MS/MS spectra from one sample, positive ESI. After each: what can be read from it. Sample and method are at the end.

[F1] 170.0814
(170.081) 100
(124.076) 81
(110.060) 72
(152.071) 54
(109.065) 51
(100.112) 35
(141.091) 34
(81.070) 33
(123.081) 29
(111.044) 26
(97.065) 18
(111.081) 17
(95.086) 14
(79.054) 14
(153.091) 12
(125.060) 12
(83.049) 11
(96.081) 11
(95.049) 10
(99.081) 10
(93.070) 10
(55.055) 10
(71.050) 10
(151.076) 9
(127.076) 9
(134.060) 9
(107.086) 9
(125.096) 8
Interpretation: The ion is C8H12NO3+. RT = 0.9 min.
Annotated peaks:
170.081 precursor
152.071 C8H10NO2+ loss of H2O
134.060 C8H8NO+ loss of 2 H2O
127.076 C7H11O2+ loss of HNCO
125.060 C7H9O2+ loss of CH3NO
124.076 C7H10NO+ loss of CH2O2
111.081 C7H11O+ loss of CHNO2
111.044 C6H7O2+ loss of C2H5NO
110.060 C6H8NO+ loss of C2H4O2
109.065 C7H9O+ loss of CH3NO2
99.081 C6H11O+ loss of C2HNO2
97.065 C6H9O+ loss of C2H3NO2
96.081 C6H10N+ loss of C2H2O3
95.086 C7H11+ loss of CHNO3
95.049 C6H7O+ loss of C2H5NO2
93.070 C7H9+ loss of CH3NO3
83.049 C5H7O+ loss of C3H5NO2
81.070 C6H9+ loss of C2H3NO3
79.054 C6H7+ loss of C2H5NO3
71.050 C4H7O+ loss of C4H5NO2
55.055 C4H7+

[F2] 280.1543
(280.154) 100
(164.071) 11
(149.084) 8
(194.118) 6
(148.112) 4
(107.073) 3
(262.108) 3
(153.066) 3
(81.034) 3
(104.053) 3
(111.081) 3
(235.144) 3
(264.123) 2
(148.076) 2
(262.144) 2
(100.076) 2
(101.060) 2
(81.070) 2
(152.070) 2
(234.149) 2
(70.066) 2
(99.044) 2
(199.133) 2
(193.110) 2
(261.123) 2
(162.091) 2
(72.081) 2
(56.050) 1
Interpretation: The ion is C15H22NO4+. RT = 0.9 min.
Annotated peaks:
280.154 precursor
264.123 C14H18NO4+ loss of CH4
262.144 C15H20NO3+ loss of H2O
234.149 C14H20NO2+ loss of CH2O2
199.133 C11H19O3+ loss of C4H3NO
194.118 C11H16NO2+ loss of C4H6O2
193.110 C11H15NO2+•
164.071 C9H10NO2+
162.091 C10H12NO+
152.070 C8H10NO2+
149.084 C9H11NO+•
148.112 C10H14N+
148.076 C9H10NO+
111.081 C7H11O+
107.073 C7H9N+•
101.060 C5H9O2+
100.076 C5H10NO+
99.044 C5H7O2+
81.070 C6H9+
81.034 C5H5O+
72.081 C4H10N+
70.066 C4H8N+
56.050 C3H6N+

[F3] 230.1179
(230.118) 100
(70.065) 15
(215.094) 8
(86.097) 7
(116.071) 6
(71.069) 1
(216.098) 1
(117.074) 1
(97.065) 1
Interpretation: Likely formula C14H15NO2 ([M+H]+, ion C14H16NO2+). RT = 0.8 min.
Annotated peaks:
230.118 precursor
215.094 C13H13NO2+•
116.071 C5H10NO2+
70.065 C4H8N+

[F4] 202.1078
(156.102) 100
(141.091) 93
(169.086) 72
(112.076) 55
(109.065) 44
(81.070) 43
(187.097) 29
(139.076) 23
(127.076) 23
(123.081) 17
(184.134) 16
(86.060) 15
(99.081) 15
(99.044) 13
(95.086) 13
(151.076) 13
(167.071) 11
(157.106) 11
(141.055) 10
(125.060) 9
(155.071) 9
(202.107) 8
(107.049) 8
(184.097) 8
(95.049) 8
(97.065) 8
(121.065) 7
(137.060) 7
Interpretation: The ion is C9H16NO4+. Likely class: Carboxylic acids and derivatives. RT = 0.9 min.
Annotated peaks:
202.107 precursor
184.097 C9H14NO3+ loss of H2O
167.071 C9H11O3+ loss of H2O + NH3
156.102 C8H14NO2+ loss of CH2O2
155.071 C8H11O3+ loss of CH5NO
141.091 C8H13O2+ loss of CH3NO2
141.055 C7H9O3+ loss of C2H7NO
139.076 C8H11O2+ loss of CH5NO2
137.060 C8H9O2+ loss of CH7NO2
127.076 C7H11O2+ loss of C2H5NO2
125.060 C7H9O2+ loss of C2H7NO2
123.081 C8H11O+ loss of CH5NO3
121.065 C8H9O+ loss of CH7NO3
112.076 C6H10NO+ loss of C3H6O3
109.065 C7H9O+ loss of C2H7NO3
107.049 C7H7O+ loss of C2H9NO3
99.081 C6H11O+
99.044 C5H7O2+
97.065 C6H9O+
95.086 C7H11+
95.049 C6H7O+
86.060 C4H8NO+
81.070 C6H9+

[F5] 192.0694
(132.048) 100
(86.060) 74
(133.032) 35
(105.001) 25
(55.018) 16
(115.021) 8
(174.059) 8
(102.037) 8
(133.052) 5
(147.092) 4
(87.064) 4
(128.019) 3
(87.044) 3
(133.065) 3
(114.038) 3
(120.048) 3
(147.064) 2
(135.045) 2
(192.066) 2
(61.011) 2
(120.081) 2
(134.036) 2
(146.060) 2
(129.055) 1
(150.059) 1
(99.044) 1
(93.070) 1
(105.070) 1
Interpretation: The ion is C7H14NO3S+. Likely class: Carboxylic acids and derivatives. RT = 0.9 min.
Annotated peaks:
174.059 C7H12NO2S+ loss of H2O
133.032 C5H9O2S+ loss of C2H5NO
132.048 C5H10NOS+ loss of C2H4O2
115.021 C5H7OS+ loss of C2H7NO2
105.001 C3H5O2S+ loss of C4H9NO
102.037 C4H8NS+ loss of C3H6O3
86.060 C4H8NO+
55.018 C3H3O+

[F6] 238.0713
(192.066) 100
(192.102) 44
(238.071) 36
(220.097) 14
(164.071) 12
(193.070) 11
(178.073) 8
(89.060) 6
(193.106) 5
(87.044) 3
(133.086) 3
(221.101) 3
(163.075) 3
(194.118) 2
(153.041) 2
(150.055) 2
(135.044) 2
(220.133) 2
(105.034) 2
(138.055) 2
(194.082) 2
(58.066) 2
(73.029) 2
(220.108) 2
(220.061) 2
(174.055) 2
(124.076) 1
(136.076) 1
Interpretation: Likely formula C11H11NO5 ([M+H]+, ion C11H12NO5+). RT = 0.8 min.
Annotated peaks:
238.071 precursor
192.066 C10H10NO3+ loss of CH2O2
164.071 C9H10NO2+ loss of C2H2O3

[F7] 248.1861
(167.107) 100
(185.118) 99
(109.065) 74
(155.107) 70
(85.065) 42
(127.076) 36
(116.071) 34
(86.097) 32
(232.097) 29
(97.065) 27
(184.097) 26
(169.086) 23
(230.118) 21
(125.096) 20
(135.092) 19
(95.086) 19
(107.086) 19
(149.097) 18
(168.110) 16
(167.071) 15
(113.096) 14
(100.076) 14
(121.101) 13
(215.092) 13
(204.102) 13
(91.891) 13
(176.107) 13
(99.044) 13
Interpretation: The ion is C12H26NO4+. RT = 0.8 min.
Annotated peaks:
185.118 C10H17O3+ loss of C2H9NO
167.107 C10H15O2+ loss of C2H11NO2
155.107 C9H15O2+ loss of C3H11NO2
149.097 C10H13O+ loss of C2H13NO3
127.076 C7H11O2+
125.096 C8H13O+
121.101 C9H13+
113.096 C7H13O+
109.065 C7H9O+
107.086 C8H11+
99.044 C5H7O2+
97.065 C6H9O+
95.086 C7H11+
85.065 C5H9O+

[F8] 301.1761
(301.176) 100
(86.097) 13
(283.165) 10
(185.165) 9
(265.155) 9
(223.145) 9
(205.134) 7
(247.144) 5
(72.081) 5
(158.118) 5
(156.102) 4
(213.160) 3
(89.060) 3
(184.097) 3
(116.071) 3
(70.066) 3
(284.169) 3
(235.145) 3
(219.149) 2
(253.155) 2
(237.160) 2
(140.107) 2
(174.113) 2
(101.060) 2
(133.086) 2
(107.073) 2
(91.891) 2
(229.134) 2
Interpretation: The ion is C14H25N2O5+. RT = 0.8 min.
Annotated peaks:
301.176 precursor
283.165 C14H23N2O4+ loss of H2O
265.155 C14H21N2O3+ loss of 2 H2O
253.155 C13H21N2O3+ loss of CH4O2
247.144 C14H19N2O2+ loss of 3 H2O
237.160 C13H21N2O2+ loss of CH2O2 + H2O
235.145 C13H19N2O2+ loss of CH6O3
229.134 C14H17N2O+ loss of H8O4
223.145 C12H19N2O2+ loss of C2H6O3
219.149 C13H19N2O+ loss of CH6O4
213.160 C11H21N2O2+ loss of C3H4O3
205.134 C12H17N2O+ loss of C2H8O4
185.165 C10H21N2O+
184.097 C9H14NO3+
174.113 C8H16NO3+
158.118 C8H16NO2+
156.102 C8H14NO2+
140.107 C8H14NO+
133.086 C6H13O3+
116.071 C5H10NO2+
107.073 C7H9N+•
101.060 C5H9O2+
89.060 C4H9O2+
86.097 C5H12N+
72.081 C4H10N+
70.066 C4H8N+

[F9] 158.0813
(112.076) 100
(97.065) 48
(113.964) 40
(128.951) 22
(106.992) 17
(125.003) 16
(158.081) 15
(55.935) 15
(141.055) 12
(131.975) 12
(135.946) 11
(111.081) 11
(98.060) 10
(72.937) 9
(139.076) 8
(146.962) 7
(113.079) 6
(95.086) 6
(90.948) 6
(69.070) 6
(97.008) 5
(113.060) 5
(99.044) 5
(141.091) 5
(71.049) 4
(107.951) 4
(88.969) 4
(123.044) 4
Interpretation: Likely formula C7H11NO3 ([M+H]+, ion C7H12NO3+). RT = 0.9 min.
Annotated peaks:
158.081 precursor
141.055 C7H9O3+ loss of NH3
113.060 C6H9O2+ loss of CH3NO
112.076 C6H10NO+ loss of CH2O2
99.044 C5H7O2+ loss of C2H5NO
98.060 C5H8NO+ loss of C2H4O2
97.065 C6H9O+ loss of CH3NO2
71.049 C4H7O+ loss of C3H5NO2
69.070 C5H9+ loss of C2H3NO3

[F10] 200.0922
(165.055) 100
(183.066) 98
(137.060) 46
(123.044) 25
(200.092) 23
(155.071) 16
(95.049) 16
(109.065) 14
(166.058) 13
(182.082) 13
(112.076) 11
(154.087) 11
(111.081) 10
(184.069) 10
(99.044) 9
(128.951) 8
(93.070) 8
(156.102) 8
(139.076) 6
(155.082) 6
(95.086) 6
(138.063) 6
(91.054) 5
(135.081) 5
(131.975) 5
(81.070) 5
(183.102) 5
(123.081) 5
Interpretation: The ion is C9H14NO4+. RT = 0.9 min.
Annotated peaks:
200.092 precursor
183.066 C9H11O4+ loss of NH3
182.082 C9H12NO3+ loss of H2O
165.055 C9H9O3+ loss of H2O + NH3
156.102 C8H14NO2+ loss of CO2
155.071 C8H11O3+ loss of CH3NO
154.087 C8H12NO2+ loss of CH2O2
139.076 C8H11O2+ loss of CH3NO2
137.060 C8H9O2+ loss of CH5NO2
123.081 C8H11O+ loss of CH3NO3
123.044 C7H7O2+ loss of C2H7NO2
112.076 C6H10NO+ loss of C3H4O3
111.081 C7H11O+ loss of C2H3NO3
109.065 C7H9O+ loss of C2H5NO3
99.044 C5H7O2+
95.086 C7H11+
95.049 C6H7O+
93.070 C7H9+
91.054 C7H7+
81.070 C6H9+

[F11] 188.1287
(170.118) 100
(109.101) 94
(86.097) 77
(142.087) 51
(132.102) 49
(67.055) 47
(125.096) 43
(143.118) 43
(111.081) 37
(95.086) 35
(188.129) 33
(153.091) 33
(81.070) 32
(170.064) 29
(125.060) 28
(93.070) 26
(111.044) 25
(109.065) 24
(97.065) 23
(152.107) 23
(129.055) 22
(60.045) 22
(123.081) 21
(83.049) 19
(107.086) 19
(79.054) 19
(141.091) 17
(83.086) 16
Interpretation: Tentative composition C9H18NO3+. RT = 0.8 min.
Annotated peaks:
188.129 precursor
170.118 C9H16NO2+ loss of H2O
153.091 C9H13O2+ loss of H2O + NH3
152.107 C9H14NO+ loss of 2 H2O
142.087 C7H12NO2+ loss of C2H6O
141.091 C8H13O2+ loss of CH5NO
132.102 C6H14NO2+ loss of C3H4O
129.055 C6H9O3+ loss of C3H9N
125.096 C8H13O+ loss of CH5NO2
125.060 C7H9O2+ loss of C2H9NO
123.081 C8H11O+ loss of CH7NO2
111.081 C7H11O+ loss of C2H7NO2
111.044 C6H7O2+ loss of C3H11NO
109.101 C8H13+ loss of CH5NO3
109.065 C7H9O+ loss of C2H9NO2
107.086 C8H11+ loss of CH7NO3
97.065 C6H9O+ loss of C3H9NO2
95.086 C7H11+ loss of C2H7NO3
93.070 C7H9+ loss of C2H9NO3
86.097 C5H12N+
83.086 C6H11+
83.049 C5H7O+
81.070 C6H9+
79.054 C6H7+
67.055 C5H7+
60.045 C2H6NO+

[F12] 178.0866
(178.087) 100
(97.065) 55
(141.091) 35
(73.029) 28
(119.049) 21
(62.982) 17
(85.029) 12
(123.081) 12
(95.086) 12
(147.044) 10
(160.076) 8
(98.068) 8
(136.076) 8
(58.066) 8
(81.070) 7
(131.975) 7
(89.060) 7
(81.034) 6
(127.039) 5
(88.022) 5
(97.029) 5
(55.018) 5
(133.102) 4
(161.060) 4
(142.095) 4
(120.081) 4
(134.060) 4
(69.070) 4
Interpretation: The ion is C10H12NO2+. RT = 0.9 min.
Annotated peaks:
178.087 precursor
161.060 C10H9O2+ loss of NH3
160.076 C10H10NO+ loss of H2O
147.044 C9H7O2+ loss of CH5N
136.076 C8H10NO+ loss of C2H2O
134.060 C8H8NO+ loss of C2H4O
123.081 C8H11O+ loss of C2HNO
120.081 C8H10N+ loss of C2H2O2
119.049 C8H7O+ loss of C2H5NO
97.065 C6H9O+ loss of C4H3NO
97.029 C5H5O2+ loss of C5H7N
95.086 C7H11+ loss of C3HNO2
85.029 C4H5O2+ loss of C6H7N
81.070 C6H9+ loss of C4H3NO2
81.034 C5H5O+ loss of C5H7NO
73.029 C3H5O2+
69.070 C5H9+
58.066 C3H8N+
55.018 C3H3O+

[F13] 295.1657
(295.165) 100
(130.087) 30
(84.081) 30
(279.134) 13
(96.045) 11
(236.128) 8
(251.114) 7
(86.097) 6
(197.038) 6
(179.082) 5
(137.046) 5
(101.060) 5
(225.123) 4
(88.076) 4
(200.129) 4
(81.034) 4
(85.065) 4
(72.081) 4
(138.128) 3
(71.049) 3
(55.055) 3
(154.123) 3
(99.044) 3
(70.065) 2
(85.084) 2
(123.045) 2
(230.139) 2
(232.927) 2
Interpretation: The ion is C15H23N2O4+. Likely class: Carboxylic acids and derivatives. RT = 0.8 min.
Annotated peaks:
295.165 precursor
279.134 C14H19N2O4+ loss of CH4
236.128 C13H18NO3+ loss of C2H5NO
230.139 C11H20NO4+ loss of C4H3N
225.123 C11H17N2O3+ loss of C4H6O
200.129 C10H18NO3+ loss of C5H5NO
179.082 C9H11N2O2+
154.123 C9H16NO+
138.128 C9H16N+
130.087 C6H12NO2+
123.045 C7H7O2+
101.060 C5H9O2+
99.044 C5H7O2+
96.045 C5H6NO+
88.076 C4H10NO+
86.097 C5H12N+
85.065 C5H9O+
84.081 C5H10N+
81.034 C5H5O+
72.081 C4H10N+
71.049 C4H7O+
70.065 C4H8N+
55.055 C4H7+

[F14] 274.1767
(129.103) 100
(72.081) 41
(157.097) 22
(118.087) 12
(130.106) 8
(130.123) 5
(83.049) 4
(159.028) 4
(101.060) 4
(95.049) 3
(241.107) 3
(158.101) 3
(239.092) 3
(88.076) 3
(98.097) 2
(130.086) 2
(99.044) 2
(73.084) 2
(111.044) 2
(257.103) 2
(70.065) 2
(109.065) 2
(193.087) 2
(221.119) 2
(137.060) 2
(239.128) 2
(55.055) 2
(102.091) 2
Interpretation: Likely formula C12H23N3O4 ([M+H]+, ion C12H24N3O4+). RT = 0.9 min.
Candidates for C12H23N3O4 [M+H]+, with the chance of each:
Gly-Val-Val, CC(C)C(NC(=O)C(NC(=O)CN)C(C)C)C(=O)O (45%)
Val-Gly-Val, CC(C)C(N)C(=O)NCC(=O)NC(C(=O)O)C(C)C (5%)
other (50%)
Annotated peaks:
157.097 C7H13N2O2+
130.123 C7H16NO+
129.103 C6H13N2O+
118.087 C5H12NO2+
83.049 C5H7O+
72.081 C4H10N+

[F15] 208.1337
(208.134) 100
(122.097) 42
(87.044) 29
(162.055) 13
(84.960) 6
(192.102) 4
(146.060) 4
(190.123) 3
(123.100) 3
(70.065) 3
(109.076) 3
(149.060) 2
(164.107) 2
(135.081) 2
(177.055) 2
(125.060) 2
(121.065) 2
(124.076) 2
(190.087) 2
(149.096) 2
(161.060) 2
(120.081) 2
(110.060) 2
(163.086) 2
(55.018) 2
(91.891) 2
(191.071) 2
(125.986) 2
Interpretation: The ion is C12H18NO2+. RT = 0.9 min.
Candidates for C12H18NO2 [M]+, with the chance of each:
4-(2,4,6-trimethylpyridin-1-ium-1-yl)butanoic acid, Cc1cc(C)[n+](CCCC(=O)O)c(C)c1 (21%)
other (79%)
Annotated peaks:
208.134 precursor
192.102 C11H14NO2+ loss of CH4
190.123 C12H16NO+ loss of H2O
164.107 C10H14NO+ loss of C2H4O
149.096 C10H13O+ loss of C2H5NO
149.060 C9H9O2+ loss of C3H9N
146.060 C9H8NO+ loss of C3H10O
135.081 C9H11O+ loss of C3H7NO
125.060 C7H9O2+ loss of C5H9N
124.076 C7H10NO+ loss of C5H8O
122.097 C8H12N+ loss of C4H6O2
121.065 C8H9O+ loss of C4H9NO
120.081 C8H10N+ loss of C4H8O2
87.044 C4H7O2+
70.065 C4H8N+

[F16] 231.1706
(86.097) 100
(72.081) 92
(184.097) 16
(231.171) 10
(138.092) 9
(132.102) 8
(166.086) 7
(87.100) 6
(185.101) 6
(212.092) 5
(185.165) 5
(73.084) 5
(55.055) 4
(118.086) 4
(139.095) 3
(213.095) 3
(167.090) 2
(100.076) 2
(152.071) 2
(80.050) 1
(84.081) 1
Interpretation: Formula C11H22N2O3, ion [M+H]+. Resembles ValylIsoleucine (CCC(C)C(NC(=O)C(N)C(C)C)C(=O)O) but not peak for peak; possibly an isomer. Alternative with the same formula: Leucylvaline (CC(C)CC(N)C(=O)NC(C(=O)O)C(C)C). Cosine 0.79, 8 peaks. RT = 0.9 min.
Annotated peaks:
231.171 precursor
185.165 C10H21N2O+ loss of CH2O2
132.102 C6H14NO2+ loss of C5H9NO
86.097 C5H12N+
84.081 C5H10N+
72.081 C4H10N+
55.055 C4H7+

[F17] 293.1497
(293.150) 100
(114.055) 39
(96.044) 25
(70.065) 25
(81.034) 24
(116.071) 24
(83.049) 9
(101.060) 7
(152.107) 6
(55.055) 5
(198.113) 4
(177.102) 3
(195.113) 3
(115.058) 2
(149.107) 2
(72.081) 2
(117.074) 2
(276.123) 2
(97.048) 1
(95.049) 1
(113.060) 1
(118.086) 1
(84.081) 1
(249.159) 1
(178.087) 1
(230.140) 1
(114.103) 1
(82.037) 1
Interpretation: Ion C15H21N2O4+; neutral C15H20N2O4, RDBE 7; structure open. RT = 0.9 min.
Annotated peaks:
293.150 precursor
198.113 C10H16NO3+ loss of C5H5NO
195.113 C10H15N2O2+ loss of C5H6O2
177.102 C10H13N2O+
152.107 C9H14NO+
149.107 C9H13N2+
116.071 C5H10NO2+
114.055 C5H8NO2+
101.060 C5H9O2+
96.044 C5H6NO+
83.049 C5H7O+
81.034 C5H5O+
72.081 C4H10N+
70.065 C4H8N+
55.055 C4H7+

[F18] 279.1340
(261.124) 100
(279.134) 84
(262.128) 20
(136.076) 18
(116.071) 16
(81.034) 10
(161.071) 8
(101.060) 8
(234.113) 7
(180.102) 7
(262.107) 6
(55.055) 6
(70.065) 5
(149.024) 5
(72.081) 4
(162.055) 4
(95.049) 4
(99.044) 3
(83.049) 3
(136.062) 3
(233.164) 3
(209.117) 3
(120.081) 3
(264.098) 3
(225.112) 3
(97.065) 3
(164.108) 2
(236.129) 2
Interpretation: The ion is C14H19N2O4+. Likely class: Carboxylic acids and derivatives. RT = 0.8 min.
Annotated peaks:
279.134 precursor
262.107 C14H16NO4+ loss of NH3
261.124 C14H17N2O3+ loss of H2O
234.113 C13H16NO3+ loss of CH3NO
180.102 C10H14NO2+ loss of C4H5NO2
162.055 C9H8NO2+
161.071 C9H9N2O+
149.024 C8H5O3+
136.076 C8H10NO+
116.071 C5H10NO2+
101.060 C5H9O2+
95.049 C6H7O+
81.034 C5H5O+
72.081 C4H10N+
70.065 C4H8N+
55.055 C4H7+

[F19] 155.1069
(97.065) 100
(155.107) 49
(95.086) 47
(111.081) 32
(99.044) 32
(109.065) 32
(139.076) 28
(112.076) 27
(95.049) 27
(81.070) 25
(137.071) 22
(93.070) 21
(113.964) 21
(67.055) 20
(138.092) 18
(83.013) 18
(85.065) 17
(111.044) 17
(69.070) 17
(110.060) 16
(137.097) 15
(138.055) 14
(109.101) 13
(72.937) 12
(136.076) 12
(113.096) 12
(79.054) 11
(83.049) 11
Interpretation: Likely formula C9H14O2 ([M+H]+, ion C9H15O2+). RT = 0.8 min.
Candidates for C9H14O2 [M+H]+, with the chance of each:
4-methyloct-3-ene-2,7-dione, CC(=O)C=C(C)CCC(C)=O (6%)
3-methyloct-3-ene-2,7-dione, CC(=O)CCC=C(C)C(C)=O (6%)
other (88%)
Annotated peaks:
155.107 precursor
139.076 C8H11O2+ loss of CH4
137.097 C9H13O+ loss of H2O
113.096 C7H13O+ loss of C2H2O
111.081 C7H11O+ loss of C2H4O
111.044 C6H7O2+ loss of C3H8
109.101 C8H13+ loss of CH2O2
109.065 C7H9O+ loss of C2H6O
99.044 C5H7O2+ loss of C4H8
97.065 C6H9O+ loss of C3H6O
95.086 C7H11+ loss of C2H4O2
95.049 C6H7O+ loss of C3H8O
93.070 C7H9+ loss of C2H6O2
85.065 C5H9O+ loss of C4H6O
83.049 C5H7O+ loss of C4H8O
83.013 C4H3O2+ loss of C5H12
81.070 C6H9+ loss of C3H6O2
79.054 C6H7+ loss of C3H8O2
69.070 C5H9+ loss of C4H6O2
67.055 C5H7+ loss of C4H8O2

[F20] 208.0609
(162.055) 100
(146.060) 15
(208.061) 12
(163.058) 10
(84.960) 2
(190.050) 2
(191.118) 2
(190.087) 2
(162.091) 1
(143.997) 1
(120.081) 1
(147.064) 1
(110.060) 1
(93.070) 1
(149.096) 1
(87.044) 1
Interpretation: Likely formula C10H9NO4 ([M+H]+, ion C10H10NO4+). RT = 0.8 min.
Annotated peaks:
208.061 precursor
162.055 C9H8NO2+ loss of CH2O2
146.060 C9H8NO+ loss of CH2O3

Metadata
Organism or sample type: Homo sapiens
MS platform: Q Exactive
Study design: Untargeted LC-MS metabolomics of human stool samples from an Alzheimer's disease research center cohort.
Material: stool
Title: U19 Stanford ADRC Samples
Tags: metabolomics, stool samples
Repository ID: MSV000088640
